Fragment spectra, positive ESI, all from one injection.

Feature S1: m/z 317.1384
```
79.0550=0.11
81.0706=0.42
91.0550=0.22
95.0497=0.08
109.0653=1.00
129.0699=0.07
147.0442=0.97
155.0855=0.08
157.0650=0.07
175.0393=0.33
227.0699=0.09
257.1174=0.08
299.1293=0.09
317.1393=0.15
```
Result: Composition C18H21O5+; not identified further. tR 3.7 min.
Peak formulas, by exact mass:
  79.0550 C6H7+
  81.0706 C6H9+
  91.0550 C7H7+
  95.0497 C6H7O+
  109.0653 C7H9O+
  129.0699 C10H9+
  147.0442 C9H7O2+
  155.0855 C12H11+
  157.0650 C11H9O+
  175.0393 C10H7O3+
  257.1174 C16H17O3+ (loss of C2H4O2)
  299.1293 C18H19O4+ (loss of H2O)
  317.1393 C18H21O5+ (precursor)

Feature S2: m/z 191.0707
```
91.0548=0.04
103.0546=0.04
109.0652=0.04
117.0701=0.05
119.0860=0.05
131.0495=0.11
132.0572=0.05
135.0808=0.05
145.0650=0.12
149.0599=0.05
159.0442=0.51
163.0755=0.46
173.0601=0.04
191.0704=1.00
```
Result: Composition C11H11O3+; not identified further. tR 4.0 min.
Peak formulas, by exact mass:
  91.0548 C7H7+
  103.0546 C8H7+ (loss of C3H4O3)
  109.0652 C7H9O+ (loss of C4H2O2)
  117.0701 C9H9+ (loss of C2H2O3)
  119.0860 C9H11+ (loss of C2O3)
  131.0495 C9H7O+ (loss of C2H4O2)
  135.0808 C9H11O+ (loss of C2O2)
  145.0650 C10H9O+ (loss of CH2O2)
  149.0599 C9H9O2+ (loss of C2H2O)
  159.0442 C10H7O2+ (loss of CH4O)
  163.0755 C10H11O2+ (loss of CO)
  173.0601 C11H9O2+ (loss of H2O)
  191.0704 C11H11O3+ (precursor)

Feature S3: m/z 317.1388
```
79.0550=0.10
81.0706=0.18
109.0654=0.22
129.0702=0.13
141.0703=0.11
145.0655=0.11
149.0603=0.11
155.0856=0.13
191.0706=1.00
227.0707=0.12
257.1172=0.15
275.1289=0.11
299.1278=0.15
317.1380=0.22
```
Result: Composition C18H21O5+; not identified further. tR 4.0 min.
Peak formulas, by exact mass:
  79.0550 C6H7+
  81.0706 C6H9+
  109.0654 C7H9O+
  129.0702 C10H9+
  141.0703 C11H9+
  145.0655 C10H9O+
  149.0603 C9H9O2+
  155.0856 C12H11+
  191.0706 C11H11O3+
  227.0707 C14H11O3+ (loss of C4H10O2)
  275.1289 C16H19O4+ (loss of C2H2O)
  317.1380 C18H21O5+ (precursor)

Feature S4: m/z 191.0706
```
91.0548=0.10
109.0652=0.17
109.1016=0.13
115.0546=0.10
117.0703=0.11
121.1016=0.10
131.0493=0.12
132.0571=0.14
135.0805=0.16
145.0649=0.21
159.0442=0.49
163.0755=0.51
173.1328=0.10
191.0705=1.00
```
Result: Composition C11H11O3+; not identified further. tR 4.1 min.
Peak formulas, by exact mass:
  91.0548 C7H7+
  109.0652 C7H9O+ (loss of C4H2O2)
  115.0546 C9H7+ (loss of C2H4O3)
  117.0703 C9H9+ (loss of C2H2O3)
  131.0493 C9H7O+ (loss of C2H4O2)
  132.0571 C9H8O+•
  135.0805 C9H11O+ (loss of C2O2)
  145.0649 C10H9O+ (loss of CH2O2)
  159.0442 C10H7O2+ (loss of CH4O)
  163.0755 C10H11O2+ (loss of CO)
  191.0705 C11H11O3+ (precursor)

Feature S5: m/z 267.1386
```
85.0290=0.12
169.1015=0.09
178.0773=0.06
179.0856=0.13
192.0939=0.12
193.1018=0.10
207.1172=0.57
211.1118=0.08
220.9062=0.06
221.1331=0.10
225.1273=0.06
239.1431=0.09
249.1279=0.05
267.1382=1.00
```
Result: Composition C18H19O2+; not identified further. tR 4.2 min.
Peak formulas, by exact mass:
  85.0290 C4H5O2+
  169.1015 C13H13+ (loss of C5H6O2)
  179.0856 C14H11+ (loss of C4H8O2)
  192.0939 C15H12+•
  193.1018 C15H13+ (loss of C3H6O2)
  207.1172 C16H15+ (loss of C2H4O2)
  221.1331 C17H17+ (loss of CH2O2)
  239.1431 C17H19O+ (loss of CO)
  249.1279 C18H17O+ (loss of H2O)
  267.1382 C18H19O2+ (precursor)

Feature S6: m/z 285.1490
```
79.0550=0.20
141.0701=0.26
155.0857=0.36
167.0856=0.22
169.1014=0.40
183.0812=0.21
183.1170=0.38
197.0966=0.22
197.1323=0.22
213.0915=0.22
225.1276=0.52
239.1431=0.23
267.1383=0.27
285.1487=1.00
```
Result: Composition C18H21O3+; not identified further. tR 4.3 min.
Peak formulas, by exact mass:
  79.0550 C6H7+
  141.0701 C11H9+
  155.0857 C12H11+
  167.0856 C13H11+
  169.1014 C13H13+
  183.0812 C13H11O+
  183.1170 C14H15+
  197.0966 C14H13O+ (loss of C4H8O2)
  213.0915 C14H13O2+ (loss of C4H8O)
  225.1276 C16H17O+ (loss of C2H4O2)
  239.1431 C17H19O+ (loss of CH2O2)
  267.1383 C18H19O2+ (loss of H2O)
  285.1487 C18H21O3+ (precursor)

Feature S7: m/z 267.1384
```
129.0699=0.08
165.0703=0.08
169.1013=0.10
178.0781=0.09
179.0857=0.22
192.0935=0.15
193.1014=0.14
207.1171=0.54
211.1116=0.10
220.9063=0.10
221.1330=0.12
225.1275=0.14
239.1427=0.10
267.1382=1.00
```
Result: Composition C18H19O2+; not identified further. tR 4.3 min.
Peak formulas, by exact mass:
  129.0699 C10H9+
  165.0703 C13H9+
  169.1013 C13H13+ (loss of C5H6O2)
  178.0781 C14H10+•
  179.0857 C14H11+ (loss of C4H8O2)
  192.0935 C15H12+•
  193.1014 C15H13+ (loss of C3H6O2)
  207.1171 C16H15+ (loss of C2H4O2)
  221.1330 C17H17+ (loss of CH2O2)
  225.1275 C16H17O+ (loss of C2H2O)
  267.1382 C18H19O2+ (precursor)

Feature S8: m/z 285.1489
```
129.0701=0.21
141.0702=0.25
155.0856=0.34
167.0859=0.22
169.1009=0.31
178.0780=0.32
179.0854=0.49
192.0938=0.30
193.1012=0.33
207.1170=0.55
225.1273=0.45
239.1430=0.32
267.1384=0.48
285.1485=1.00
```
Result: Composition C18H21O3+; not identified further. tR 4.4 min.
Peak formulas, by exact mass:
  129.0701 C10H9+
  141.0702 C11H9+
  155.0856 C12H11+
  167.0859 C13H11+
  178.0780 C14H10+•
  179.0854 C14H11+
  192.0938 C15H12+•
  193.1012 C15H13+ (loss of C3H8O3)
  207.1170 C16H15+ (loss of C2H6O3)
  267.1384 C18H19O2+ (loss of H2O)
  285.1485 C18H21O3+ (precursor)

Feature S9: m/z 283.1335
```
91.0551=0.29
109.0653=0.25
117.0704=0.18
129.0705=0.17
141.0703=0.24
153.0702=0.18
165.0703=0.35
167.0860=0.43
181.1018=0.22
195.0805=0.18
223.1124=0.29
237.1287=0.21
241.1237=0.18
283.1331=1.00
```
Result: Composition C18H19O3+; not identified further. tR 4.5 min.
Peak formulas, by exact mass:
  91.0551 C7H7+
  109.0653 C7H9O+
  117.0704 C9H9+
  129.0705 C10H9+
  141.0703 C11H9+
  153.0702 C12H9+
  165.0703 C13H9+
  167.0860 C13H11+
  181.1018 C14H13+
  195.0805 C14H11O+ (loss of C4H8O2)
  223.1124 C16H15O+ (loss of C2H4O2)
  237.1287 C17H17O+ (loss of CH2O2)
  241.1237 C16H17O2+ (loss of C2H2O)
  283.1331 C18H19O3+ (precursor)

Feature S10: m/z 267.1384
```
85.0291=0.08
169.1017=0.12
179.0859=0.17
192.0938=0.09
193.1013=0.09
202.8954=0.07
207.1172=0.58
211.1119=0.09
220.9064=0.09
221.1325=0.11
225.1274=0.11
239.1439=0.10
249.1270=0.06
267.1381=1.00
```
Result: Composition C18H19O2+; not identified further. tR 4.5 min.
Peak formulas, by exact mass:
  85.0291 C4H5O2+
  169.1017 C13H13+ (loss of C5H6O2)
  179.0859 C14H11+ (loss of C4H8O2)
  192.0938 C15H12+•
  193.1013 C15H13+ (loss of C3H6O2)
  207.1172 C16H15+ (loss of C2H4O2)
  211.1119 C15H15O+ (loss of C3H4O)
  239.1439 C17H19O+ (loss of CO)
  267.1381 C18H19O2+ (precursor)

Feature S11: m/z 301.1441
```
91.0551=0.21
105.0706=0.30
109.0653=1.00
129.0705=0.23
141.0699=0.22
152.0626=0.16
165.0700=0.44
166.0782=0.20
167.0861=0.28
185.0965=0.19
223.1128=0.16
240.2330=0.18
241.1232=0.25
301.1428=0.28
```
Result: Composition C18H21O4+; not identified further. tR 4.5 min.
Peak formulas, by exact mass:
  91.0551 C7H7+
  105.0706 C8H9+
  109.0653 C7H9O+
  129.0705 C10H9+
  141.0699 C11H9+
  152.0626 C12H8+•
  165.0700 C13H9+
  166.0782 C13H10+•
  167.0861 C13H11+
  185.0965 C13H13O+
  223.1128 C16H15O+ (loss of C2H6O3)
  241.1232 C16H17O2+ (loss of C2H4O2)
  301.1428 C18H21O4+ (precursor)

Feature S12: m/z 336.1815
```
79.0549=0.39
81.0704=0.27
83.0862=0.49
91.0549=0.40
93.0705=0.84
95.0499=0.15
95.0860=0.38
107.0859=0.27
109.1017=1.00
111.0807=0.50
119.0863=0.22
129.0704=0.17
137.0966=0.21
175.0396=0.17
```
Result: Composition C18H26NO5+; not identified further. tR 4.6 min.
Peak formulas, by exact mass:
  79.0549 C6H7+
  81.0704 C6H9+
  83.0862 C6H11+
  91.0549 C7H7+
  93.0705 C7H9+
  95.0499 C6H7O+
  95.0860 C7H11+
  107.0859 C8H11+
  109.1017 C8H13+
  111.0807 C7H11O+
  119.0863 C9H11+
  129.0704 C10H9+
  137.0966 C9H13O+
  175.0396 C10H7O3+

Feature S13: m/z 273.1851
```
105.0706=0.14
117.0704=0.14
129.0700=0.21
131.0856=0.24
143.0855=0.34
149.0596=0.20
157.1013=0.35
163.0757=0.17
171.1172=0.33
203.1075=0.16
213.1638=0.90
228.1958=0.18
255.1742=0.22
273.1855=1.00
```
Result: Composition C18H25O2+; not identified further. tR 4.6 min.
Peak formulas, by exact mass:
  105.0706 C8H9+
  117.0704 C9H9+
  129.0700 C10H9+
  131.0856 C10H11+
  143.0855 C11H11+
  149.0596 C9H9O2+
  157.1013 C12H13+
  163.0757 C10H11O2+
  171.1172 C13H15+
  203.1075 C13H15O2+ (loss of C5H10)
  213.1638 C16H21+ (loss of C2H4O2)
  273.1855 C18H25O2+ (precursor)

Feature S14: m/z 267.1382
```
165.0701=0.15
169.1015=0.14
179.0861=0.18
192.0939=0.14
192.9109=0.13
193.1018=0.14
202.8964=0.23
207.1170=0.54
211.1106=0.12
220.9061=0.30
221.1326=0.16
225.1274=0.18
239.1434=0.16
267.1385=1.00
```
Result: Composition C18H19O2+; not identified further. tR 4.7 min.
Peak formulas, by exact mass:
  165.0701 C13H9+
  169.1015 C13H13+ (loss of C5H6O2)
  179.0861 C14H11+ (loss of C4H8O2)
  192.0939 C15H12+•
  193.1018 C15H13+ (loss of C3H6O2)
  207.1170 C16H15+ (loss of C2H4O2)
  221.1326 C17H17+ (loss of CH2O2)
  239.1434 C17H19O+ (loss of CO)
  267.1385 C18H19O2+ (precursor)
Possible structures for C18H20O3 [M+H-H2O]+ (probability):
  Allogibberic acid, C=C1CC23CC1(O)CCC2c1cccc(C)c1C3C(=O)O 0.11
  other 0.89

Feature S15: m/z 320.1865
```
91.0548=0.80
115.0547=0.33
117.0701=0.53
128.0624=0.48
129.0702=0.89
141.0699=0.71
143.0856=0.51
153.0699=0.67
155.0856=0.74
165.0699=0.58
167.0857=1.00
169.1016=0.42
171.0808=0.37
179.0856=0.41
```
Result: Tentative composition C18H26NO4+. tR 4.7 min.
Peak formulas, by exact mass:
  91.0548 C7H7+
  115.0547 C9H7+
  117.0701 C9H9+
  128.0624 C10H8+•
  129.0702 C10H9+
  141.0699 C11H9+
  143.0856 C11H11+
  153.0699 C12H9+
  155.0856 C12H11+
  165.0699 C13H9+
  167.0857 C13H11+
  169.1016 C13H13+
  171.0808 C12H11O+

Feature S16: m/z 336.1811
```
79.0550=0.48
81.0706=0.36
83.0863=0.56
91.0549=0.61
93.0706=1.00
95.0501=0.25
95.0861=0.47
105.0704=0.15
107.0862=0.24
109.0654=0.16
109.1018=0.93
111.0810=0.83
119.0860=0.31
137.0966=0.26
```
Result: C18H26NO5+; most likely C18H22O5 as [M+NH4]+. No structure assigned. tR 4.7 min.
Peak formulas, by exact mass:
  79.0550 C6H7+
  81.0706 C6H9+
  83.0863 C6H11+
  91.0549 C7H7+
  93.0706 C7H9+
  95.0501 C6H7O+
  95.0861 C7H11+
  105.0704 C8H9+
  107.0862 C8H11+
  109.0654 C7H9O+
  109.1018 C8H13+
  111.0810 C7H11O+
  119.0860 C9H11+
  137.0966 C9H13O+

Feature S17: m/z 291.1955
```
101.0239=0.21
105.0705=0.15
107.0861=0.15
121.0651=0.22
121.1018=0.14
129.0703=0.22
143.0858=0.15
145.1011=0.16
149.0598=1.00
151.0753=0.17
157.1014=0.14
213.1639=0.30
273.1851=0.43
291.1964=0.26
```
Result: Composition C18H27O3+; not identified further. tR 4.7 min.
Peak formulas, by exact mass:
  101.0239 C4H5O3+
  105.0705 C8H9+
  107.0861 C8H11+
  121.0651 C8H9O+
  121.1018 C9H13+
  129.0703 C10H9+
  143.0858 C11H11+
  145.1011 C11H13+
  149.0598 C9H9O2+
  151.0753 C9H11O2+
  157.1014 C12H13+
  213.1639 C16H21+ (loss of C2H6O3)
  273.1851 C18H25O2+ (loss of H2O)
  291.1964 C18H27O3+ (precursor)

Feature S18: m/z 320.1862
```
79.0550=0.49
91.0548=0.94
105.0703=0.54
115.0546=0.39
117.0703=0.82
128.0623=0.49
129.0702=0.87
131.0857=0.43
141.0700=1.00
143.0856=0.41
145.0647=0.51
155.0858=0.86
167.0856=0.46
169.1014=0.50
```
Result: Tentative composition C18H26NO4+. tR 4.7 min.
Peak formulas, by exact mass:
  79.0550 C6H7+
  91.0548 C7H7+
  105.0703 C8H9+
  115.0546 C9H7+
  117.0703 C9H9+
  128.0623 C10H8+•
  129.0702 C10H9+
  131.0857 C10H11+
  141.0700 C11H9+
  143.0856 C11H11+
  145.0647 C10H9O+
  155.0858 C12H11+
  167.0856 C13H11+
  169.1014 C13H13+

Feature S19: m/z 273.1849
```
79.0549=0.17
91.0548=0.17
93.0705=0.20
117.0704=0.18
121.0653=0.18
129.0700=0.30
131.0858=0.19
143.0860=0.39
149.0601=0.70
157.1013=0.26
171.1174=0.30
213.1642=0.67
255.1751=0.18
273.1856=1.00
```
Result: Composition C18H25O2+; not identified further. tR 4.8 min.
Peak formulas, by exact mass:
  79.0549 C6H7+
  91.0548 C7H7+
  93.0705 C7H9+
  117.0704 C9H9+
  121.0653 C8H9O+
  129.0700 C10H9+
  131.0858 C10H11+
  143.0860 C11H11+
  149.0601 C9H9O2+
  157.1013 C12H13+
  171.1174 C13H15+
  213.1642 C16H21+ (loss of C2H4O2)
  255.1751 C18H23O+ (loss of H2O)
  273.1856 C18H25O2+ (precursor)

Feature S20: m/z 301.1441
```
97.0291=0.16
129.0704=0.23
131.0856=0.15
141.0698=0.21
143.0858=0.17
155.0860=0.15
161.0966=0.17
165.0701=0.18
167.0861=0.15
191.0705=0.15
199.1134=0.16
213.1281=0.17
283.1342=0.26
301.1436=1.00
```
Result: Composition C18H21O4+; not identified further. tR 4.8 min.
Peak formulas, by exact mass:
  97.0291 C5H5O2+
  129.0704 C10H9+
  131.0856 C10H11+
  141.0698 C11H9+
  143.0858 C11H11+
  155.0860 C12H11+
  161.0966 C11H13O+
  165.0701 C13H9+
  167.0861 C13H11+
  191.0705 C11H11O3+
  199.1134 C14H15O+
  213.1281 C15H17O+ (loss of C3H4O3)
  283.1342 C18H19O3+ (loss of H2O)
  301.1436 C18H21O4+ (precursor)

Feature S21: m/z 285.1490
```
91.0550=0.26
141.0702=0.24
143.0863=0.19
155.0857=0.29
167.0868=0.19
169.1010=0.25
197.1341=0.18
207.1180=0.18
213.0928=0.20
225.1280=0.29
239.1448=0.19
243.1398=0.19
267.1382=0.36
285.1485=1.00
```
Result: Composition C18H21O3+; not identified further. tR 4.8 min.
Peak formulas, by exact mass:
  91.0550 C7H7+
  141.0702 C11H9+
  143.0863 C11H11+
  155.0857 C12H11+
  167.0868 C13H11+
  197.1341 C15H17+ (loss of C3H4O3)
  207.1180 C16H15+ (loss of C2H6O3)
  213.0928 C14H13O2+ (loss of C4H8O)
  225.1280 C16H17O+ (loss of C2H4O2)
  239.1448 C17H19O+ (loss of CH2O2)
  243.1398 C16H19O2+ (loss of C2H2O)
  267.1382 C18H19O2+ (loss of H2O)
  285.1485 C18H21O3+ (precursor)

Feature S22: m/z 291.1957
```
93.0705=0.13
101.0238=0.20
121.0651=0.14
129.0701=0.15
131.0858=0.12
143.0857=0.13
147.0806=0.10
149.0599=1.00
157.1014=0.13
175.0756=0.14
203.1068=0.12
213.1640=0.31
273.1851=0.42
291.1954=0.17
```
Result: Composition C18H27O3+; not identified further. tR 4.8 min.
Peak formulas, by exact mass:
  93.0705 C7H9+
  101.0238 C4H5O3+
  121.0651 C8H9O+
  129.0701 C10H9+
  131.0858 C10H11+
  143.0857 C11H11+
  147.0806 C10H11O+
  149.0599 C9H9O2+
  157.1014 C12H13+
  175.0756 C11H11O2+
  203.1068 C13H15O2+ (loss of C5H12O)
  213.1640 C16H21+ (loss of C2H6O3)
  273.1851 C18H25O2+ (loss of H2O)
  291.1954 C18H27O3+ (precursor)

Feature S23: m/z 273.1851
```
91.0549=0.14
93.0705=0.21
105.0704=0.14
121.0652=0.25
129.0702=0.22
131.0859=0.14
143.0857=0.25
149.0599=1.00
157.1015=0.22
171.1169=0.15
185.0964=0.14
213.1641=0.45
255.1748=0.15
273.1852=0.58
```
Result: Composition C18H25O2+; not identified further. tR 4.8 min.
Peak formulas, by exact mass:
  91.0549 C7H7+
  93.0705 C7H9+
  105.0704 C8H9+
  121.0652 C8H9O+
  129.0702 C10H9+
  131.0859 C10H11+
  143.0857 C11H11+
  149.0599 C9H9O2+
  157.1015 C12H13+
  171.1169 C13H15+
  185.0964 C13H13O+ (loss of C5H12O)
  213.1641 C16H21+ (loss of C2H4O2)
  255.1748 C18H23O+ (loss of H2O)
  273.1852 C18H25O2+ (precursor)

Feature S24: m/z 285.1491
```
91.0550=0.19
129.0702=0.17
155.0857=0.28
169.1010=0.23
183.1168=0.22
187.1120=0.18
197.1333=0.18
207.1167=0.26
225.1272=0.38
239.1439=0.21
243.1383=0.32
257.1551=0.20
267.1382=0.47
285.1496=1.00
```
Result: Composition C18H21O3+; not identified further. tR 4.9 min.
Peak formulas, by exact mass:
  91.0550 C7H7+
  129.0702 C10H9+
  155.0857 C12H11+
  183.1168 C14H15+
  187.1120 C13H15O+ (loss of C5H6O2)
  197.1333 C15H17+ (loss of C3H4O3)
  239.1439 C17H19O+ (loss of CH2O2)
  243.1383 C16H19O2+ (loss of C2H2O)
  257.1551 C17H21O2+ (loss of CO)
  267.1382 C18H19O2+ (loss of H2O)
  285.1496 C18H21O3+ (precursor)

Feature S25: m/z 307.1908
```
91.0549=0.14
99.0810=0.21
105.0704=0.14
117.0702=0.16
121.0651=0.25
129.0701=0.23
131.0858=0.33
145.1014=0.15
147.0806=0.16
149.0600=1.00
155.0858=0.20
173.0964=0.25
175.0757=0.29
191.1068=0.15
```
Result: Composition C18H27O4+; not identified further. tR 4.9 min.
Peak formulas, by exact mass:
  91.0549 C7H7+
  99.0810 C6H11O+
  105.0704 C8H9+
  117.0702 C9H9+
  121.0651 C8H9O+
  129.0701 C10H9+
  131.0858 C10H11+
  145.1014 C11H13+
  147.0806 C10H11O+
  149.0600 C9H9O2+
  155.0858 C12H11+
  173.0964 C12H13O+
  175.0757 C11H11O2+
  191.1068 C12H15O2+

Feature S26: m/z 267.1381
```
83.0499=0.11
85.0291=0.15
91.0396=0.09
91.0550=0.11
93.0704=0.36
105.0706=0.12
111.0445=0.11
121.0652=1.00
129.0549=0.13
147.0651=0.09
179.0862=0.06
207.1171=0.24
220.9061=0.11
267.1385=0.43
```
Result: Composition C18H19O2+; not identified further. tR 4.9 min.
Peak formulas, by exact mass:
  83.0499 C5H7O+
  85.0291 C4H5O2+
  91.0550 C7H7+
  93.0704 C7H9+
  105.0706 C8H9+
  111.0445 C6H7O2+
  121.0652 C8H9O+
  179.0862 C14H11+ (loss of C4H8O2)
  207.1171 C16H15+ (loss of C2H4O2)
  267.1385 C18H19O2+ (precursor)

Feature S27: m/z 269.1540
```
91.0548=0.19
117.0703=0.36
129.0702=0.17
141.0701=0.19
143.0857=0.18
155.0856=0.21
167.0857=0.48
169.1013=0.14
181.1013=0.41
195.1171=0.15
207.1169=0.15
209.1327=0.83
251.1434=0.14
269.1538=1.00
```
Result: Composition C18H21O2+; not identified further. tR 5.0 min.
Peak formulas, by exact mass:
  91.0548 C7H7+
  117.0703 C9H9+
  129.0702 C10H9+
  141.0701 C11H9+
  143.0857 C11H11+
  155.0856 C12H11+
  167.0857 C13H11+
  169.1013 C13H13+
  181.1013 C14H13+ (loss of C4H8O2)
  195.1171 C15H15+ (loss of C3H6O2)
  207.1169 C16H15+ (loss of C2H6O2)
  209.1327 C16H17+ (loss of C2H4O2)
  251.1434 C18H19O+ (loss of H2O)
  269.1538 C18H21O2+ (precursor)

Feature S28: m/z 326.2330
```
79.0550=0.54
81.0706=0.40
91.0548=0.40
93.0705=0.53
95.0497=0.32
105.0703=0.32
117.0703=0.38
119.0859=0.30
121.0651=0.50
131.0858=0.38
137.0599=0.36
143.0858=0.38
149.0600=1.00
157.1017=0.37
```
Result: Composition C18H32NO4+; not identified further. tR 5.1 min.
Peak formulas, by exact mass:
  79.0550 C6H7+
  81.0706 C6H9+
  91.0548 C7H7+
  93.0705 C7H9+
  95.0497 C6H7O+
  105.0703 C8H9+
  117.0703 C9H9+
  119.0859 C9H11+
  121.0651 C8H9O+
  131.0858 C10H11+
  137.0599 C8H9O2+
  143.0858 C11H11+
  149.0600 C9H9O2+
  157.1017 C12H13+

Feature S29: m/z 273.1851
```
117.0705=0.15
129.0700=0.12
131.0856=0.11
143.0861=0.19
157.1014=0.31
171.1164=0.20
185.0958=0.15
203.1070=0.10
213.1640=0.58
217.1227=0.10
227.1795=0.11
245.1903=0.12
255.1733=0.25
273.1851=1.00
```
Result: Composition C18H25O2+; not identified further. tR 5.1 min.
Peak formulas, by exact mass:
  117.0705 C9H9+
  129.0700 C10H9+
  131.0856 C10H11+
  143.0861 C11H11+
  157.1014 C12H13+
  203.1070 C13H15O2+ (loss of C5H10)
  213.1640 C16H21+ (loss of C2H4O2)
  217.1227 C14H17O2+ (loss of C4H8)
  227.1795 C17H23+ (loss of CH2O2)
  245.1903 C17H25O+ (loss of CO)
  273.1851 C18H25O2+ (precursor)

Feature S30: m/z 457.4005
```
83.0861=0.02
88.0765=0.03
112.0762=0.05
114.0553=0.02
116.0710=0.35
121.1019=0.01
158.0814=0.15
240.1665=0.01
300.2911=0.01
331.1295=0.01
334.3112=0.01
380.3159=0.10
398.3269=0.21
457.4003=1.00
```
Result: Composition C26H53N2O4+; not identified further. tR 5.1 min.
Peak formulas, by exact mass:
  83.0861 C6H11+
  88.0765 C4H10NO+
  112.0762 C6H10NO+
  114.0553 C5H8NO2+
  116.0710 C5H10NO2+
  158.0814 C7H12NO3+
  398.3269 C23H44NO4+ (loss of C3H9N)
  457.4003 C26H53N2O4+ (precursor)

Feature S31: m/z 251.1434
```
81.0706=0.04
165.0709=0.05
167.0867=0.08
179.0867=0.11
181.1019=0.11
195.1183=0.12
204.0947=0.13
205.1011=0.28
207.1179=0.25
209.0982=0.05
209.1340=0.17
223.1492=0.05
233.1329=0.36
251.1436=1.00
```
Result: Composition C18H19O+; not identified further. tR 5.1 min.
Peak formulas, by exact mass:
  81.0706 C6H9+
  165.0709 C13H9+ (loss of C5H10O)
  167.0867 C13H11+ (loss of C5H8O)
  179.0867 C14H11+ (loss of C4H8O)
  181.1019 C14H13+ (loss of C4H6O)
  195.1183 C15H15+ (loss of C3H4O)
  204.0947 C16H12+•
  207.1179 C16H15+ (loss of C2H4O)
  209.1340 C16H17+ (loss of C2H2O)
  223.1492 C17H19+ (loss of CO)
  233.1329 C18H17+ (loss of H2O)
  251.1436 C18H19O+ (precursor)

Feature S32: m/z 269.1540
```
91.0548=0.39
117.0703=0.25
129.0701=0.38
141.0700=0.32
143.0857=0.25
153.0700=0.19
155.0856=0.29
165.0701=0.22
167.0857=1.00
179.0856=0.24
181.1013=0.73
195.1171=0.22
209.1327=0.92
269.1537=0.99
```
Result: Composition C18H21O2+; not identified further. tR 5.1 min.
Peak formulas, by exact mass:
  91.0548 C7H7+
  117.0703 C9H9+
  129.0701 C10H9+
  141.0700 C11H9+
  143.0857 C11H11+
  153.0700 C12H9+
  155.0856 C12H11+
  165.0701 C13H9+
  167.0857 C13H11+
  179.0856 C14H11+ (loss of C4H10O2)
  181.1013 C14H13+ (loss of C4H8O2)
  195.1171 C15H15+ (loss of C3H6O2)
  209.1327 C16H17+ (loss of C2H4O2)
  269.1537 C18H21O2+ (precursor)

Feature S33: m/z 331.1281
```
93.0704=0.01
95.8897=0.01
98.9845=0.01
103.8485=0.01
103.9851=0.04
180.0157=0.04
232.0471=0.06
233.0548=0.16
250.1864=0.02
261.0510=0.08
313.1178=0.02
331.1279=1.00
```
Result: C18H20FN2OS+ fits the precursor and fragments; [M+H]+ of C18H19FN2OS. Structure not assigned. tR 5.2 min.
Peak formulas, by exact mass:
  93.0704 C7H9+
  180.0157 C8H5FN2S+•
  232.0471 C12H9FN2S+•
  233.0548 C12H10FN2S+ (loss of C6H10O)
  261.0510 C13H10FN2OS+ (loss of C5H10)
  313.1178 C18H18FN2S+ (loss of H2O)
  331.1279 C18H20FN2OS+ (precursor)

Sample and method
Species: Stachytarpheta cayennensis
Acquired on: Q Exactive
Run details: latitude and longitude as deposited: 21.64 N, 158.07 W; material: plant; method: C18 reverse phase, positive mode, Q Exactive; extract: methanol-water (4:1)
Project: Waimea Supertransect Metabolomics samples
